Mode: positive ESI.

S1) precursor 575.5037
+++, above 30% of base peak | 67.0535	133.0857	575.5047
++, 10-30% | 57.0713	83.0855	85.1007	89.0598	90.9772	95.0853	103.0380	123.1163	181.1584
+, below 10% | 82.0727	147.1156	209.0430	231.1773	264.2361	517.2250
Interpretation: The ion is C37H67O4+. Class: Glycerolipids. Retention time: 393 s.
Peak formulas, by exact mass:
- 67.0535 = C5H7+
- 83.0855 = C6H11+
- 85.1007 = C6H13+
- 95.0853 = C7H11+
- 103.0380 = C4H7O3+
- 123.1163 = C9H15+
- 181.1584 = C12H21O+
- 575.5047 = C37H67O4+ precursor

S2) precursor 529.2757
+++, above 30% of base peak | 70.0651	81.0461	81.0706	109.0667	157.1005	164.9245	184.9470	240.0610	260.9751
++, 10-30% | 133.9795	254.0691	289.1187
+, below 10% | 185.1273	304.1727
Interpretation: Unknown. Retention time: 387 s.

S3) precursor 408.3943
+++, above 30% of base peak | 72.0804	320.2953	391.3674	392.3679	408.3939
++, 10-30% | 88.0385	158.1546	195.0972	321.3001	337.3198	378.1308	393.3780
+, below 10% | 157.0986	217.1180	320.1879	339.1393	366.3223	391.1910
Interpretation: C25H50N3O+; most likely C25H49N3O as [M+H]+. No structure assigned. Retention time: 406 s.
Peak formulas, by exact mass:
- 72.0804 = C4H10N+
- 158.1546 = C9H20NO+
- 320.2953 = C21H38NO+ (loss of C4H12N2)
- 391.3674 = C25H47N2O+ (loss of NH3)
- 408.3939 = C25H50N3O+ precursor

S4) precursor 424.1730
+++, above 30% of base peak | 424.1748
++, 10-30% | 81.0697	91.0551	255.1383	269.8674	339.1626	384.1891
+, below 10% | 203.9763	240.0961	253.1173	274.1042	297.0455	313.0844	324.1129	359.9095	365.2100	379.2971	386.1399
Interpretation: Unassigned. Retention time: 393 s.

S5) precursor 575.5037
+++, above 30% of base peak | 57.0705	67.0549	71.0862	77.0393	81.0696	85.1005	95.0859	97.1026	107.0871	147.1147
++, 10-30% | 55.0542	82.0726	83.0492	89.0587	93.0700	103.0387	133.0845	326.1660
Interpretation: The ion is C37H67O4+. Retention time: 378 s.
Peak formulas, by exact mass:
- 55.0542 = C4H7+
- 57.0705 = C4H9+
- 67.0549 = C5H7+
- 71.0862 = C5H11+
- 77.0393 = C6H5+
- 81.0696 = C6H9+
- 83.0492 = C5H7O+
- 85.1005 = C6H13+
- 93.0700 = C7H9+
- 95.0859 = C7H11+
- 103.0387 = C4H7O3+

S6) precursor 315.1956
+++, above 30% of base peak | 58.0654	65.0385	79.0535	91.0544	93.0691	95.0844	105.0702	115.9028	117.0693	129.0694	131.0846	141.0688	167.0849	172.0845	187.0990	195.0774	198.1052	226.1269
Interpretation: The ion is C20H27O3+. Retention time: 396 s.
Peak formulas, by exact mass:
- 65.0385 = C5H5+
- 79.0535 = C6H7+
- 91.0544 = C7H7+
- 93.0691 = C7H9+
- 105.0702 = C8H9+
- 117.0693 = C9H9+
- 129.0694 = C10H9+
- 131.0846 = C10H11+
- 167.0849 = C13H11+

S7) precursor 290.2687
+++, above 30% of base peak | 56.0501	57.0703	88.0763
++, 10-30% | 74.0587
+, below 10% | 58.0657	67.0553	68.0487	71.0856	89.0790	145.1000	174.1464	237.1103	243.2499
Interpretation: The ion is C16H36NO3+. Retention time: 384 s.
Chance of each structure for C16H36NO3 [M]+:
- dodecyl-hydroxy-bis(2-hydroxyethyl)azanium, CCCCCCCCCCCC[N+](O)(CCO)CCO (30%)
- other (70%)
Peak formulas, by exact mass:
- 56.0501 = C3H6N+
- 57.0703 = C4H9+
- 58.0657 = C3H8N+
- 68.0487 = C4H6N+
- 71.0856 = C5H11+
- 88.0763 = C4H10NO+

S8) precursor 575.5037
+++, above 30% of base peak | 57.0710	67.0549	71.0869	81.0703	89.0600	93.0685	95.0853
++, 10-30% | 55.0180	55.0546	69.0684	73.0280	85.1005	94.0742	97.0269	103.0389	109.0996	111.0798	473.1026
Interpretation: The ion is C37H67O4+. Retention time: 382 s.
Peak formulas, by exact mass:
- 55.0180 = C3H3O+
- 55.0546 = C4H7+
- 67.0549 = C5H7+
- 73.0280 = C3H5O2+
- 81.0703 = C6H9+
- 85.1005 = C6H13+
- 95.0853 = C7H11+
- 103.0389 = C4H7O3+
- 111.0798 = C7H11O+

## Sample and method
Species: Tolypocladium inflatum
MS platform: 6545 Q-TOF LC/MS
Preparation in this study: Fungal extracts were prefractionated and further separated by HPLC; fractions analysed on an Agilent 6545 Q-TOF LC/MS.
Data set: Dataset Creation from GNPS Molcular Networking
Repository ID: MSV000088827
